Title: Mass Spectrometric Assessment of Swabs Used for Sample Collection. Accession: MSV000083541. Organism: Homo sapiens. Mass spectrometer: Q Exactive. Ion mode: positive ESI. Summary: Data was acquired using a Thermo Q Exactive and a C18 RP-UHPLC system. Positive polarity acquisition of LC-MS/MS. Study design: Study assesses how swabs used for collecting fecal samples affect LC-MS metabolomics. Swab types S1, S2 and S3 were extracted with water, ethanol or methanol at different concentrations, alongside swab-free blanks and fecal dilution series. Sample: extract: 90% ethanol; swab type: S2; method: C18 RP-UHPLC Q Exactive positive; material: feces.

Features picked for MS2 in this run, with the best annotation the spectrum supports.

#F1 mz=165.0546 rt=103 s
56.965;7, 68.998;4, 91.054;7 = C7H7+ loss of C2H2O3, 95.049;4, 106.037;4, 119.049;37 = C8H7O+ loss of CH2O2, 119.086;4, 123.044;7 = C7H7O2+ loss of C2H2O, 123.081;6, 137.060;16 = C8H9O2+ loss of CO, 137.096;7, 142.967;5, 147.044;100 = C9H7O2+ loss of H2O, 147.081;5, 148.048;4, 150.031;3, 151.039;6 = C8H7O3+ loss of CH2, 165.055;22 = precursor
ID: The ion is C9H9O3+. Likely class: Cinnamic acids and derivatives.

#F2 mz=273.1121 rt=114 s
114.092;5, 121.065;20 = C8H9O+, 123.044;100 = C7H7O2+, 147.044;7 = C9H7O2+, 149.060;49 = C9H9O2+, 151.040;5 = C8H7O3+, 151.076;33 = C9H11O2+, 153.070;16 = C12H9+, 163.076;5 = C10H11O2+, 181.051;8 = C9H9O4+ loss of C7H8, 181.065;53 = C13H9O+ loss of C3H8O3, 185.082;6 = C9H13O4+ loss of C7H4, 195.081;15 = C14H11O+ loss of C2H6O3, 209.060;18 = C14H9O2+ loss of C2H8O2, 213.092;46 = C14H13O2+ loss of C2H4O2, 229.997;5, 241.087;47 = C15H13O3+ loss of CH4O, 273.113;22 = precursor
ID: C16H17O4+; most likely C16H16O4 as [M+H]+. No structure assigned. Likely class: Stilbenes.
Candidates for C16H16O4 [M+H]+, with the chance of each: 3,3'-dimethoxystilbene-4,4'-diol, COc1cc(C=Cc2ccc(O)c(OC)c2)ccc1O: 0.30; COc1ccc(C=Cc2ccc(OC)c(O)c2)cc1O: 0.07; COc1cc(C=Cc2cccc(OC)c2O)ccc1O: 0.06; other: 0.57

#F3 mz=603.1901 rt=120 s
74.898;4, 77.042;4, 84.008;4, 222.021;5, 305.086;5, 317.085;29 = C11H18NaO9+, 449.128;24, 471.148;35 = C19H28NaO12+, 603.190;100 = precursor
ID: The ion is C24H36NaO16+.

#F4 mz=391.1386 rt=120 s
70.941;4, 137.060;100 = C8H9O2+, 149.024;29 = C8H5O3+, 149.060;29 = C9H9O2+, 175.040;5 = C10H7O3+, 179.071;6 = C10H11O3+, 191.070;7 = C11H11O3+, 219.066;5 = C12H11O4+, 244.108;20, 273.112;21 = C16H17O4+, 329.104;9 = C18H17O6+ loss of C2H6O2, 391.142;10 = precursor
ID: Ion formula probably C20H23O8+.

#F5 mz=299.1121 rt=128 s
181.086;10 = C10H13O3+, 182.058;35 = C9H10O4+•, 192.078;90 = C11H12O3+•, 194.058;31 = C10H10O4+•, 195.102;21 = C11H15O3+, 197.081;61 = C10H13O4+, 208.073;34 = C11H12O4+•, 209.081;18 = C11H13O4+ loss of C3H6O3, 220.074;42 = C12H12O4+•, 223.097;44 = C12H15O4+ loss of C2H4O3, 233.083;11, 235.097;56 = C13H15O4+ loss of CH2O2 + H2O, 236.069;48 = C12H12O5+•, 251.092;100 = C13H15O5+ loss of CH4O2, 263.092;29 = C14H15O5+ loss of 2 H2O, 281.102;13 = C14H17O6+ loss of H2O, 281.136;13, 299.112;10 = precursor
ID: The ion is C14H19O7+.

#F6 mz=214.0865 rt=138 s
98.976;3, 104.107;7, 116.986;2, 130.066;3, 154.065;41 = C11H8N+ loss of C2H4O2, 155.070;4, 158.997;3, 167.072;7, 168.081;100 = C12H10N+ loss of CH2O2, 169.088;8, 170.097;6 = C12H12N+ loss of CO2, 172.076;9 = C11H10NO+ loss of C2H2O, 196.076;10 = C13H10NO+ loss of H2O, 214.087;25 = precursor
ID: The ion is C13H12NO2+.

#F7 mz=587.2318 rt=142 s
52.957;3, 62.064;3, 111.897;4, 119.834;4, 227.089;18 = C9H16NaO5+, 243.085;8 = C9H16NaO6+, 441.174;52 = C19H30NaO10+, 587.233;100 = precursor
ID: C25H40NaO14+; most likely C25H40O14 as [M+Na]+. No structure assigned.

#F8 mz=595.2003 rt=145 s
81.034;5 = C5H5O+, 100.096;4, 123.044;6 = C7H7O2+, 140.069;7, 168.100;5, 205.048;63 = C9H10NaO4+, 206.056;100 = C9H11NaO4+•, 219.064;18 = C10H12NaO4+, 233.081;5 = C13H13O4+, 249.075;10 = C11H14NaO5+, 381.118;29, 395.133;35, 396.142;6, 424.457;5, 433.147;75 = C20H26NaO9+, 556.659;5, 589.726;5, 595.199;89 = precursor
ID: C26H36NaO14+; most likely C26H36O14 as [M+Na]+. No structure assigned. Likely class: Lignan glycosides.
Candidates for C26H36O14 [M+Na]+, with the chance of each: COc1cc(CO)cc(OC)c1OC(CO)C(O)c1cc(OC)c(OC2OC(CO)C(O)C(O)C2O)c(OC)c1 (in silico): 0.20; other: 0.80

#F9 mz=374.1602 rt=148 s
86.097;6 = C5H12N+, 89.060;20 = C4H9O2+, 90.063;6, 123.044;31 = C7H7O2+, 133.086;7 = C6H13O3+, 137.060;9 = C8H9O2+, 150.092;46 = C9H12NO+, 163.040;8 = C9H7O3+, 175.076;14 = C11H11O2+, 177.091;9 = C11H13O2+, 204.102;31 = C12H14NO2+, 222.113;100 = C12H16NO3+, 223.117;7, 234.113;10 = C13H16NO3+, 285.076;6 = C16H13O5+ loss of C4H11NO, 339.124;6 = C20H19O5+ loss of H2O + NH3, 356.150;13 = C20H22NO5+ loss of H2O, 374.164;17 = precursor
ID: C20H24NO6+; most likely C20H23NO6 as [M+H]+. No structure assigned. Likely class: Flavonoids.
Candidates for C20H23NO6 [M+H]+, with the chance of each: Oc1ccc(C2Oc3cc(O)c(C4CCCCN4)c(O)c3CC2O)cc1O (in silico): 0.08; Oc1ccc(C2Oc3c(c(O)cc(O)c3C3CCCCN3)CC2O)cc1O (in silico): 0.04; other: 0.88

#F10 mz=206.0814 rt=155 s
103.054;4 = C8H7+, 118.065;11 = C8H8N+ loss of C3H4O3, 119.086;2, 120.081;100 = C8H10N+ loss of C3H2O3, 121.084;4, 146.060;13 = C9H8NO+ loss of C2H4O2, 147.081;2, 149.096;5, 161.060;6 = C10H9O2+ loss of CH3NO, 161.096;2, 188.071;14 = C11H10NO2+ loss of H2O, 189.091;3, 206.081;8 = precursor
ID: The ion is C11H12NO3+. Possibly formed in the source.

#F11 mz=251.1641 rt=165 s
81.070;31 = C6H9+, 93.070;27 = C7H9+, 95.086;31 = C7H11+, 105.070;20 = C8H9+, 107.086;26 = C8H11+, 109.065;25 = C7H9O+, 109.101;15 = C8H13+, 133.101;27 = C10H13+, 145.101;15 = C11H13+, 147.117;14 = C11H15+, 163.112;13 = C11H15O+ loss of C4H8O2, 173.132;19 = C13H17+ loss of C2H6O3, 175.112;17 = C12H15O+ loss of C3H8O2, 191.143;18 = C13H19O+ loss of C2H4O2, 193.122;23 = C12H17O2+ loss of C3H6O, 205.159;16 = C14H21O+ loss of CH2O2, 233.154;26 = C15H21O2+ loss of H2O, 251.165;100 = precursor
ID: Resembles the [M+H-2H2O]+ spectrum of Dihydroartemisinin (CC1CCC2C(C)C(O)OC3OC4(C)CCC1C32OO4, m/z 249.1485); the precursor differs by +H2. Ion formula C15H23O3+. The link is tentative.

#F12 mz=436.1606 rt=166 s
69.034;11 = C4H5O+, 81.034;18 = C5H5O+, 85.028;8 = C4H5O2+, 97.029;4 = C5H5O2+, 99.044;3, 106.029;77 = C6H4NO+, 109.029;22 = C6H5O2+, 124.040;100 = C6H6NO2+, 127.039;18 = C6H7O3+, 151.076;35 = C9H11O2+, 167.071;10 = C9H11O3+, 181.050;13 = C9H9O4+, 233.081;49 = C13H13O4+, 234.085;4, 250.071;33 = C12H12NO5+, 263.093;4, 268.082;34 = C12H14NO6+, 436.162;13 = precursor
ID: C21H26NO9+; most likely C21H25NO9 as [M+H]+. No structure assigned. Likely class: Organooxygen compounds.

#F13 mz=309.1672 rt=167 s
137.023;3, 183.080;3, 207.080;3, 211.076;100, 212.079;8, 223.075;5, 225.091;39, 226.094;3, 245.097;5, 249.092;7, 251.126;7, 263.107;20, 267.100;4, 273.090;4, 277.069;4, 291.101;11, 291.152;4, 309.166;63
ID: Not annotated.

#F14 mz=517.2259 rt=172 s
87.044;5 = C4H7O2+, 89.060;9 = C4H9O2+, 103.039;11 = C4H7O3+, 131.070;1 = C6H11O3+, 133.086;5 = C6H13O3+, 147.065;1 = C6H11O4+, 177.112;1 = C8H17O4+, 245.062;1, 305.084;3 = C10H18NaO9+, 355.172;3 = C16H28NaO7+, 365.106;14 = C12H22NaO11+, 366.109;1, 517.226;100 = precursor
ID: C22H38NaO12+; most likely C22H38O12 as [M+Na]+. No structure assigned.

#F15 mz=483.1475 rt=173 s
87.044;2 = C4H7O2+, 167.032;1 = C6H8NaO4+, 169.047;2 = C6H10NaO4+, 176.045;5 = C8H9NaO3+•, 177.052;8 = C8H10NaO3+, 184.170;1, 185.042;7 = C6H10NaO5+, 227.053;1 = C8H12NaO6+, 267.084;4 = C11H16NaO6+, 269.065;1 = C12H13O7+, 329.085;15 = C12H18NaO9+, 330.088;1, 339.106;6 = C14H20NaO8+, 381.116;2 = C16H22NaO9+, 421.148;12 = C19H26NaO9+ loss of CH2O3, 422.152;1, 423.127;7 = C18H24NaO10+ loss of C2H4O2, 483.148;100 = precursor
ID: C20H28NaO12+; most likely C20H28O12 as [M+Na]+. No structure assigned. Likely class: Saccharolipids.
Candidates for C20H28O12 [M+Na]+, with the chance of each: COc1ccc(OC2OC(COC(=O)CC(C)(O)CC(=O)O)C(O)C(O)C2O)cc1OC: 0.18; other: 0.82

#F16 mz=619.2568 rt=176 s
81.034;3, 131.086;2, 185.041;2, 203.053;11 = C6H12NaO6+, 230.055;10, 249.147;18 = C13H22NaO3+, 289.089;13 = C10H18NaO8+, 293.137;16 = C14H22NaO5+, 311.147;100 = C14H24NaO6+, 312.151;3, 331.100;10 = C12H20NaO9+, 349.111;59 = C12H22NaO10+, 456.141;3, 457.148;58, 458.151;4, 473.199;42 = C20H34NaO11+, 557.251;3, 619.264;49 = precursor
ID: C26H44NaO15+; most likely C26H44O15 as [M+Na]+. No structure assigned. Likely class: Fatty Acyls.

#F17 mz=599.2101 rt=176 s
102.092;17, 167.070;2, 181.050;4 = C9H9O4+, 205.047;100 = C9H10NaO4+, 206.052;4, 216.124;5, 219.064;10 = C10H12NaO4+, 249.112;31 = C14H17O4+, 250.116;9, 599.211;26 = precursor
ID: C29H36NaO12+; most likely C29H36O12 as [M+Na]+. No structure assigned.

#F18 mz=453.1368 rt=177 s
63.077;1, 69.034;1 = C4H5O+, 81.034;2 = C5H5O+, 83.049;1 = C5H7O+, 123.044;1 = C7H7O2+, 181.050;4 = C9H9O4+, 185.044;1 = C8H9O5+, 191.082;2, 192.086;1, 210.172;1, 309.095;6 = C13H18NaO7+, 329.085;4 = C12H18NaO9+, 391.137;18 = C18H24NaO8+ loss of CH2O3, 392.142;2, 393.117;6 = C17H22NaO9+ loss of C2H4O2, 435.128;1 = C19H24NaO10+ loss of H2O, 435.232;2, 453.138;100 = precursor
ID: C19H26NaO11+; most likely C19H26O11 as [M+Na]+. No structure assigned. Likely class: Saccharolipids.
Candidates for C19H26O11 [M+Na]+, with the chance of each: COc1ccc(OC2OC(COC(=O)CC(C)(O)CC(=O)O)C(O)C(O)C2O)cc1 (in silico): 0.18; COc1cccc(OC2OC(COC(=O)CC(C)(O)CC(=O)O)C(O)C(O)C2O)c1 (in silico): 0.04; other: 0.78

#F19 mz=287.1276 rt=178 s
109.101;49 = C8H13+, 119.086;16 = C9H11+, 135.117;30 = C10H15+, 137.060;26 = C8H9O2+, 149.060;26 = C9H9O2+, 151.076;18 = C9H11O2+, 163.076;40 = C10H11O2+, 167.086;24 = C13H11+, 191.040;19, 193.159;43, 195.081;52 = C14H11O+ loss of C3H8O3, 219.018;31, 223.076;25 = C15H11O2+ loss of C2H8O2, 227.107;100 = C15H15O2+ loss of C2H4O2, 237.029;25, 255.102;66 = C16H15O3+ loss of CH4O, 261.029;27, 279.039;45
ID: The ion is C17H19O4+.
Candidates for C17H18O4 [M+H]+, with the chance of each: 4-[(E)-2-(3,5-dimethoxyphenyl)ethenyl]-2-methoxyphenol, COc1cc(C=Cc2ccc(O)c(OC)c2)cc(OC)c1: 0.10; other: 0.90

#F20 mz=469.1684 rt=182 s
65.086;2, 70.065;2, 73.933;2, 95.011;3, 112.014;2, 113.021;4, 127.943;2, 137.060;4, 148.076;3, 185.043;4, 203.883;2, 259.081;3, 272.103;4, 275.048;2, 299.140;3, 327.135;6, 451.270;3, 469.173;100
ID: No annotation.

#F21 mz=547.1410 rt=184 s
81.070;3, 86.097;3, 87.044;15 = C4H7O2+, 89.060;100 = C4H9O2+, 131.070;3, 133.086;62 = C6H13O3+, 149.094;3, 177.112;6 = C8H17O4+, 177.805;3, 181.049;6 = C9H9O4+, 205.048;17 = C9H10NaO4+, 365.086;13, 547.146;7 = precursor
ID: C24H28NaO13+; most likely C24H28O13 as [M+Na]+. No structure assigned.

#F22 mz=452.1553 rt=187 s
106.029;8 = C6H4NO+, 124.039;15 = C6H6NO2+, 125.060;5 = C7H9O2+, 137.060;9 = C8H9O2+, 153.055;30 = C8H9O3+, 154.062;4, 185.081;100 = C9H13O4+, 186.085;5, 268.082;23 = C12H14NO6+
ID: The ion is C21H26NO10+.

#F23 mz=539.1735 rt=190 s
137.059;1, 151.040;1, 169.048;1, 177.053;1, 181.049;1, 185.042;12 = C6H10NaO5+, 227.053;1, 232.070;2, 233.079;12 = C11H14NaO4+, 267.084;10 = C11H16NaO6+, 269.063;3 = C10H14NaO7+, 311.073;1, 329.084;33 = C12H18NaO9+, 330.089;2, 395.131;6 = C17H24NaO9+, 477.173;14 = C22H30NaO10+ loss of CH2O3, 479.152;5 = C21H28NaO11+ loss of C2H4O2, 539.174;100 = precursor
ID: C23H32NaO13+; most likely C23H32O13 as [M+Na]+. No structure assigned. Likely class: Saccharolipids.
Candidates for C23H32O13 [M+Na]+, with the chance of each: COc1cc(C=CCO)cc(OC)c1OC1OC(COC(=O)CC(C)(O)CC(=O)O)C(O)C(O)C1O: 0.44; COC(=O)CCc1ccc(OC)cc1OC1OC(COC(=O)CC(C)(O)CC(=O)O)C(O)C(O)C1O: 0.05; other: 0.51

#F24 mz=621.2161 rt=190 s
79.055;4 = C6H7+, 81.034;8 = C5H5O+, 81.070;4 = C6H9+, 83.050;7 = C5H7O+, 85.029;6 = C4H5O2+, 105.070;6 = C8H9+, 123.045;5 = C7H7O2+, 123.082;5 = C8H11O+, 131.086;4 = C10H11+, 151.039;5 = C8H7O3+, 176.045;5, 181.050;6 = C9H9O4+, 204.076;4, 219.139;4, 220.035;64 = C9H9NaO5+•, 365.084;22 = C15H18NaO9+, 604.334;4, 621.216;100 = precursor
ID: C28H38NaO14+; most likely C28H38O14 as [M+Na]+. No structure assigned. Likely class: Tannins.
Candidates for C28H38O14 [M+Na]+, with the chance of each: COc1cc(C(=O)OCC2OC(OC(C=CC3(O)C4(C)COC3(C)CC(=O)C4)CO)C(O)C(O)C2O)cc(OC)c1O (in silico): 0.06; COc1cc(CCCO)ccc1OC(CO)COC1OC(COC(=O)c2cc(OC)c(O)c(OC)c2)C(O)C(O)C1O (in silico): 0.06; other: 0.88

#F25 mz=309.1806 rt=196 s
55.055;15 = C4H7+, 83.086;41 = C6H11+, 126.092;100 = C7H12NO+, 127.095;3, 138.092;4, 166.087;32 = C9H12NO2+, 186.140;2, 291.171;46 = C16H23N2O3+ loss of H2O, 292.174;3
ID: Ion formula probably C16H25N2O4+. This ion alone may not settle the call.

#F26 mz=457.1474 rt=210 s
123.044;3, 203.068;2, 217.048;8 = C10H10NaO4+, 230.056;11 = C11H11NaO4+•, 231.062;3, 232.071;100 = C11H13NaO4+•, 233.076;8, 457.147;43 = precursor
ID: C22H26NaO9+; most likely C22H26O9 as [M+Na]+. No structure assigned.
Candidates for C22H26O9 [M+Na]+, with the chance of each: COc1cc(C(=O)C(CO)Oc2c(OC)cc(C=CCO)cc2OC)cc(OC)c1O (in silico): 0.12; COc1cc(C(O)C(CO)Oc2c(OC)cc(C=CCO)cc2OC)cc2c1OCO2 (in silico): 0.05; other: 0.83

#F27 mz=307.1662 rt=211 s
95.086;8 = C7H11+, 97.065;24 = C6H9O+, 108.045;17 = C6H6NO+, 122.060;45 = C7H8NO+, 138.092;54 = C8H12NO+, 140.107;24 = C8H14NO+, 150.055;76 = C8H8NO2+, 152.071;13 = C8H10NO2+, 160.076;11 = C10H10NO+, 164.071;29 = C9H10NO2+, 185.137;40, 202.123;12 = C13H16NO+, 230.118;27 = C14H16NO2+ loss of C2H7NO2, 244.097;9 = C14H14NO3+ loss of C2H9NO, 244.133;32 = C15H18NO2+ loss of CH5NO2, 272.128;73 = C16H18NO3+ loss of H2O + NH3, 289.155;100 = C16H21N2O3+ loss of H2O, 290.136;26
ID: The ion is C16H23N2O4+.

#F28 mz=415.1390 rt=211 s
69.034;11 = C4H5O+, 79.055;5 = C6H7+, 89.060;29 = C4H9O2+, 107.049;32 = C7H7O+, 123.044;4 = C7H7O2+, 125.060;5 = C7H9O2+, 133.086;15 = C6H13O3+, 137.060;4 = C8H9O2+, 145.065;9 = C10H9O+, 149.060;5 = C9H9O2+, 167.071;100 = C9H11O3+, 181.050;55 = C9H9O4+, 195.066;10 = C10H11O4+, 201.054;22 = C12H9O3+, 205.087;11 = C12H13O3+, 233.082;23 = C13H13O4+, 387.145;19 = C21H23O7+ loss of CO, 415.138;11 = precursor
ID: The ion is C22H23O8+.

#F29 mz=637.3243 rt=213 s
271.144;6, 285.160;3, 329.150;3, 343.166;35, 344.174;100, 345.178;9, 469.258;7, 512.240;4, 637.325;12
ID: Unknown.
